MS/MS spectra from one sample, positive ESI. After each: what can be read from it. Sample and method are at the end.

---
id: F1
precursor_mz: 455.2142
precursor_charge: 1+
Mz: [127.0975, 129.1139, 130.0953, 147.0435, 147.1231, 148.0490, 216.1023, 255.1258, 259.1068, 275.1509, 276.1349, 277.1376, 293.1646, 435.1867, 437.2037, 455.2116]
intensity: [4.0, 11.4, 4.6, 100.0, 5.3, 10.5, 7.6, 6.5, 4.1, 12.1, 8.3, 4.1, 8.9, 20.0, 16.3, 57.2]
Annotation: C20H31N4O8+; most likely C20H30N4O8 as [M+H]+. No structure assigned. Confidence 0.95. tR 0.6 min.
Peak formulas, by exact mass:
  127.0975 = C5H11N4+
  129.1139 = C5H13N4+
  147.0435 = C9H7O2+
  216.1023 = C13H14NO2+
  259.1068 = C14H15N2O3+
  275.1509 = C14H19N4O2+
  276.1349 = C14H18N3O3+
  293.1646 = C19H21N2O+
  437.2037 = C20H29N4O7+ (loss of H2O)
  455.2116 = C20H31N4O8+ (precursor)

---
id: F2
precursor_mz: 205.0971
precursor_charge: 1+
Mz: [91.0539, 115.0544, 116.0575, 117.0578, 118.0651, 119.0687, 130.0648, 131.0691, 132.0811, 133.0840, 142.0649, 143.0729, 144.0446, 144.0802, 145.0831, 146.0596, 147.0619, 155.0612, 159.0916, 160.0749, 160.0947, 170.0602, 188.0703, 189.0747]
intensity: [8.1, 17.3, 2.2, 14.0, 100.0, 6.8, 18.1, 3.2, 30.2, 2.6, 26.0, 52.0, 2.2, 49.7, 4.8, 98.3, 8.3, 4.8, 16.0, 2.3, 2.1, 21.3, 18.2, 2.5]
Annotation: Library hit: Tryptophan; C11H12N2O2; [M+H]+; NC(Cc1c[nH]c2ccccc12)C(=O)O. Class: Indoles and derivatives. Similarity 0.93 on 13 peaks. tR 0.9 min.
Peak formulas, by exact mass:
  91.0539 = C7H7+
  115.0544 = C9H7+ (loss of C2H6N2O2)
  117.0578 = C8H7N+•
  118.0651 = C8H8N+ (*c1c[nH]c2ccccc12)
  130.0648 = C9H8N+ indolylmethyl (quinolinium)
  132.0811 = C9H10N+ (*Cc1c[nH]c2ccccc12)
  142.0649 = C10H8N+ (loss of CH5NO2)
  143.0729 = C10H9N+•
  144.0802 = C10H10N+ (loss of CH3NO2)
  146.0596 = C9H8NO+ (loss of C2H5NO)
  159.0916 = C10H11N2+ tryptophan immonium
  170.0602 = C11H8NO+ (loss of H2O + NH3)
  188.0703 = C11H10NO2+ (loss of NH3)

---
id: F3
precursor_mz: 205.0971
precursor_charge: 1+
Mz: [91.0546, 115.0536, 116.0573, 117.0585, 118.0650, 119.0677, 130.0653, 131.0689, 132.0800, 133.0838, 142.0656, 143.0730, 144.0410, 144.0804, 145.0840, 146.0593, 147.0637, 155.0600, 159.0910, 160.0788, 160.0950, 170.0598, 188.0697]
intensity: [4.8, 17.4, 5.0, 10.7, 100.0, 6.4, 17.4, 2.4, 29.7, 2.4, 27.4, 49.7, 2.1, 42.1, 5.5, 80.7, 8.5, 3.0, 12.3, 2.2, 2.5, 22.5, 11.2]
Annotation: C11H12N2O2, seen as [M+H]+. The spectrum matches Tryptophan, NC(Cc1c[nH]c2ccccc12)C(=O)O (MSI level 2). A positional isomer or stereoisomer could give the same spectrum. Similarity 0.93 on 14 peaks. tR 0.9 min.
Peak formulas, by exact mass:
  91.0546 = C7H7+
  115.0536 = C9H7+ (loss of C2H6N2O2)
  118.0650 = C8H8N+ (*c1c[nH]c2ccccc12)
  130.0653 = C9H8N+ indolylmethyl (quinolinium)
  132.0800 = C9H10N+ (*Cc1c[nH]c2ccccc12)
  142.0656 = C10H8N+ (loss of CH5NO2)
  143.0730 = C10H9N+•
  144.0804 = C10H10N+ (loss of CH3NO2)
  146.0593 = C9H8NO+ (loss of C2H5NO)
  159.0910 = C10H11N2+ tryptophan immonium
  170.0598 = C11H8NO+ (loss of H2O + NH3)
  188.0697 = C11H10NO2+ (loss of NH3)

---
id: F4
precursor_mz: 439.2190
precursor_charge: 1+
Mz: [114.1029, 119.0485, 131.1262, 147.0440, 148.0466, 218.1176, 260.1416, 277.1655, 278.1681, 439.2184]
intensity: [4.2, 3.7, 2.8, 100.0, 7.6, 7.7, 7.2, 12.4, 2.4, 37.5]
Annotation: C20H31N4O7+; most likely C20H30N4O7 as [M+H]+. No structure assigned. Likely class: Organooxygen compounds. Confidence 0.97. tR 1.1 min.
Peak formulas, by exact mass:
  114.1029 = C5H12N3+
  147.0440 = C9H7O2+
  218.1176 = C13H16NO2+
  277.1655 = C14H21N4O2+
  439.2184 = C20H31N4O7+ (precursor)
Structure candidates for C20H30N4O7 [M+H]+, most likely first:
  N=C(N)NCCCCNC(=O)C=Cc1ccc(OC2OC(CO)C(O)C(O)C2O)cc1 (in silico), p=21%
  something else, p=79%

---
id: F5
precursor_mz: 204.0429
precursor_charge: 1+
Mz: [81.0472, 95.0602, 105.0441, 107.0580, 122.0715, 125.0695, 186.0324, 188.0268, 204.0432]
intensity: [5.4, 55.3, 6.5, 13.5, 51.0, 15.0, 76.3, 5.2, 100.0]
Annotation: C6H10N3O3S+; most likely C6H9N3O3S as [M+H]+. No structure assigned. Confidence 0.90. tR 2.9 min.
Peak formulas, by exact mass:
  95.0602 = C5H7N2+
  105.0441 = C6H5N2+ (loss of H5NO3S)
  122.0715 = C6H8N3+ (loss of H2O3S)
  186.0324 = C6H8N3O2S+ (loss of H2O)
  204.0432 = C6H10N3O3S+ (precursor)

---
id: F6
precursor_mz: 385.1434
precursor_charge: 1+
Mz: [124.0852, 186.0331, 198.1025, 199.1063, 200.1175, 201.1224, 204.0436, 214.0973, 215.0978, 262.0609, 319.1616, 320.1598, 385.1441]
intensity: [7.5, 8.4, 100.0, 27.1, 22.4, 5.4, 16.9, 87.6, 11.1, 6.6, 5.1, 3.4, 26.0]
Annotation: C18H21N6O2S+; most likely C18H20N6O2S as [M+H]+. No structure assigned. Likely class: Benzene and substituted derivatives. Confidence 0.97. tR 4.9 min.
Peak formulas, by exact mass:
  200.1175 = C12H14N3+
  214.0973 = C12H12N3O+
  262.0609 = C15H8N3O2+
  385.1441 = C18H21N6O2S+ (precursor)
Structure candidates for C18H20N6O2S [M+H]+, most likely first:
  Cc1cc(C)nc(Nc2ccc(S(=O)(=O)Nc3nc(C)cc(C)n3)cc2)n1 (in silico), p=23%
  something else, p=77%

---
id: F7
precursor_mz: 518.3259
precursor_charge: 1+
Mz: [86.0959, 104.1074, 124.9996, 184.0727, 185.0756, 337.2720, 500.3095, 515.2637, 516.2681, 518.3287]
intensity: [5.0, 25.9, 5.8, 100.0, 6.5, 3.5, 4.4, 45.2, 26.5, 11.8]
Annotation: LPC 18:3, C26H48NO7P, [M+H]+; lysophosphatidylcholine by its class-specific fragments. Double-bond position and branching are not determined. tR 6.5 min.
Peak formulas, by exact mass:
  86.0959 = C5H12N+
  104.1074 = C5H14NO+
  124.9996 = C2H6O4P+
  184.0727 = C5H15NO4P+
  518.3287 = C26H49NO7P+ (precursor)

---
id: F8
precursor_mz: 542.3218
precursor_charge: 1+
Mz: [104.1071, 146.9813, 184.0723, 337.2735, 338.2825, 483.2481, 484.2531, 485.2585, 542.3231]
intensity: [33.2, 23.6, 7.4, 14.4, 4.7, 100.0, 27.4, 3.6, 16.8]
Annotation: C26H50NNaO7P+; most likely C26H50NO7P as [M+Na]+. No structure assigned. Likely class: Glycerophospholipids. Confidence 0.99. tR 6.8 min.
Peak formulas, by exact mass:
  104.1071 = C5H14NO+
  146.9813 = C2H5NaO4P+
  483.2481 = C23H41NaO7P+ (loss of C3H9N)
  542.3231 = C26H50NNaO7P+ (precursor)

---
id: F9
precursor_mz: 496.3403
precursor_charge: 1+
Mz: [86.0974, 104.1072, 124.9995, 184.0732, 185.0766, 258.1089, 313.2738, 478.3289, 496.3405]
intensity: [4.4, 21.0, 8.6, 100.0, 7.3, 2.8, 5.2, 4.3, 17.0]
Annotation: Fragments are those of a lysophosphatidylcholine. Mass fits LPC 16:0, C24H50NO7P, as [M+H]+. Branching and the place of the chain on the backbone are not determined. tR 7.0 min.
Peak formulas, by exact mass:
  86.0974 = C5H12N+
  104.1072 = C5H14NO+
  124.9995 = C2H6O4P+
  184.0732 = C5H15NO4P+
  313.2738 = C19H37O3+
  478.3289 = C24H49NO6P+ (loss of H2O)
  496.3405 = C24H51NO7P+ (precursor)

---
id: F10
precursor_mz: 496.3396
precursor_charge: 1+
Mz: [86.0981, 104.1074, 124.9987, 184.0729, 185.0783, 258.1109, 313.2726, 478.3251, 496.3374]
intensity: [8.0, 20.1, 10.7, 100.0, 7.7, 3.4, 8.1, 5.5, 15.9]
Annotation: Fragments are those of a lysophosphatidylcholine. Mass fits LPC 16:0, C24H50NO7P, as [M+H]+. tR 7.1 min.
Peak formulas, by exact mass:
  104.1074 = C5H14NO+
  184.0729 = C5H15NO4P+
  313.2726 = C19H37O3+
  496.3374 = C24H51NO7P+ (precursor)

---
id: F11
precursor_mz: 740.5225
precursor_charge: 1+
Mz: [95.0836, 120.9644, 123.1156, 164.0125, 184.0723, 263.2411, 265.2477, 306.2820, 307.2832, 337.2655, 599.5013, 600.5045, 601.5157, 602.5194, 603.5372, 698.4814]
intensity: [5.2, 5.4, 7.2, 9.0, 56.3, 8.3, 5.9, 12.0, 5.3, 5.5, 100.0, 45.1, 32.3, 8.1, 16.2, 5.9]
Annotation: Ion formula C41H75NO8P+; adduct and structure open. Likely class: Glycerophospholipids. Confidence 1.00. tR 7.8 min.
Peak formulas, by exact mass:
  184.0723 = C9H12O4+•
  599.5013 = C39H67O4+
  601.5157 = C39H69O4+
  603.5372 = C39H71O4+

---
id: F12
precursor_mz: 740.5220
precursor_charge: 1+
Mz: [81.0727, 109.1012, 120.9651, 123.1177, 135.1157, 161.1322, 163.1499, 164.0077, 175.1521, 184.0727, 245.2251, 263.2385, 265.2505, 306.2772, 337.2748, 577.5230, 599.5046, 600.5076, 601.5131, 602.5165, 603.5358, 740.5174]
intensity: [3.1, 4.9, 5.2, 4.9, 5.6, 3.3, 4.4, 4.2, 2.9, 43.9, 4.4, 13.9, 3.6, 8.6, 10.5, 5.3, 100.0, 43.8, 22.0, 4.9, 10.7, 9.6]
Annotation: Ion formula C41H75NO8P+; adduct and structure open. Confidence 1.00. tR 7.9 min.
Peak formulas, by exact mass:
  109.1012 = C8H13+
  123.1177 = C9H15+
  184.0727 = C5H15NO4P+
  245.2251 = C18H29+
  263.2385 = C18H31O+
  337.2748 = C21H37O3+
  599.5046 = C39H67O4+
  603.5358 = C39H71O4+
  740.5174 = C41H75NO8P+ (precursor)

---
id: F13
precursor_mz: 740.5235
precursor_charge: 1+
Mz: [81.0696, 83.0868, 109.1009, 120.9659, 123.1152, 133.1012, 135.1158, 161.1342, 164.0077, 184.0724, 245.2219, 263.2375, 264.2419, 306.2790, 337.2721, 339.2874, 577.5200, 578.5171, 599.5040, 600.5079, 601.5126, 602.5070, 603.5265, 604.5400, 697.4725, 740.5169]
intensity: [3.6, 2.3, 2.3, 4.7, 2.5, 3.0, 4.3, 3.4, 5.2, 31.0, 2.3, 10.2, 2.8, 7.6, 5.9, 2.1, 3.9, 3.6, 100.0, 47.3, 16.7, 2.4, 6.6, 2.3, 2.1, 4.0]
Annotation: Ion formula C41H75NO8P+; adduct and structure open. Confidence 1.00. tR 7.9 min.
Peak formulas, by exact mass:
  184.0724 = C5H15NO4P+
  263.2375 = C18H31O+
  306.2790 = C20H36NO+
  337.2721 = C21H37O3+
  599.5040 = C39H67O4+
  740.5169 = C41H75NO8P+ (precursor)

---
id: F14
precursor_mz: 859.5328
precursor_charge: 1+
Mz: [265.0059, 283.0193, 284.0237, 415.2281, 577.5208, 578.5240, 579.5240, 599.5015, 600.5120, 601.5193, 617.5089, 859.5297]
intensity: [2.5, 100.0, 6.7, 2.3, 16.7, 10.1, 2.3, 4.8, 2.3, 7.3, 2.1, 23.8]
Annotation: C43H81NaO13P+; most likely C43H81O13P as [M+Na]+. No structure assigned. Likely class: Glycerophospholipids. Confidence 0.96. tR 7.9 min.
Peak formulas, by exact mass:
  283.0193 = C6H13NaO9P+
  577.5208 = C37H69O4+
  859.5297 = C43H81NaO13P+ (precursor)

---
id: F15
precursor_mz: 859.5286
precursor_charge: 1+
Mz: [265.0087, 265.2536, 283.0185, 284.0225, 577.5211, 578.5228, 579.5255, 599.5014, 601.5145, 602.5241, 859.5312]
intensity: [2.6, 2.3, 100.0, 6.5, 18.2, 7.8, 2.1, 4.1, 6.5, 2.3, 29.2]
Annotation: C43H81NaO13P+; most likely C43H81O13P as [M+Na]+. No structure assigned. Likely class: Glycerophospholipids. Confidence 0.97. tR 7.9 min.
Peak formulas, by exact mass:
  283.0185 = C6H13NaO9P+
  577.5211 = C37H69O4+
  859.5312 = C43H81NaO13P+ (precursor)

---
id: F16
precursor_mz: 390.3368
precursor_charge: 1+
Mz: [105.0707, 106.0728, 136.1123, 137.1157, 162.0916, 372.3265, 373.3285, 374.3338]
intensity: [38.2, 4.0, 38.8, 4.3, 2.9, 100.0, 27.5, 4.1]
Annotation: C25H44NO2+; most likely C25H43NO2 as [M+H]+. No structure assigned. Confidence 0.99. tR 8.0 min.
Peak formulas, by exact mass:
  105.0707 = C8H9+
  136.1123 = C9H14N+
  372.3265 = C25H42NO+ (loss of H2O)

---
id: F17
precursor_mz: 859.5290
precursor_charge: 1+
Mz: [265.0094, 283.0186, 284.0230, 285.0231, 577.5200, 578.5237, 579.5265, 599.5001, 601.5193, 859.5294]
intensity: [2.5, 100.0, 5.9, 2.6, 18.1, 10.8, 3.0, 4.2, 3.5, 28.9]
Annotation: C43H81NaO13P+; most likely C43H81O13P as [M+Na]+. No structure assigned. Likely class: Glycerophospholipids. Confidence 0.97. tR 8.0 min.
Peak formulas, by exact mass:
  283.0186 = C6H13NaO9P+
  859.5294 = C43H81NaO13P+ (precursor)

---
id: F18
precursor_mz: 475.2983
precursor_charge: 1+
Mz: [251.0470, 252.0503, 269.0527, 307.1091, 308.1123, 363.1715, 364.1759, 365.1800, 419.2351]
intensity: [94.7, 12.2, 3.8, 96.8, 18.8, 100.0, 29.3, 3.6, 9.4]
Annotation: C28H44O4P+; most likely C28H43O4P as [M+H]+. No structure assigned. Confidence 0.90. tR 8.2 min.
Peak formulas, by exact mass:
  251.0470 = C12H12O4P+
  307.1091 = C16H20O4P+
  363.1715 = C20H28O4P+
  419.2351 = C24H36O4P+ (loss of C4H8)
Structure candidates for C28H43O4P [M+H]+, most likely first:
  bis(2,4-ditert-butylphenyl) hydrogen phosphate, CC(C)(C)c1ccc(OP(=O)(O)Oc2ccc(C(C)(C)C)cc2C(C)(C)C)c(C(C)(C)C)c1, p=30%
  bis(2,6-ditert-butylphenyl) hydrogen phosphate, CC(C)(C)c1cccc(C(C)(C)C)c1OP(=O)(O)Oc1c(C(C)(C)C)cccc1C(C)(C)C, p=7%
  CC(C)(C)CC(C)(C)c1ccc(OP(=O)(O)Oc2ccc(C(C)(C)CC(C)(C)C)cc2)cc1, p=4%
  bis(3,5-ditert-butylphenyl) hydrogen phosphate, CC(C)(C)c1cc(OP(=O)(O)Oc2cc(C(C)(C)C)cc(C(C)(C)C)c2)cc(C(C)(C)C)c1, p=3%
  something else, p=56%

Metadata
Source given for the study: food metagenome
Acquired on: maXis
Method: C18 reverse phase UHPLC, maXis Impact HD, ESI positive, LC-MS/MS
Extract: ethanol-water (19:1)
Material: barley
Food source: plant
Dataset: GFOP - Food - Italy - Italy plate1
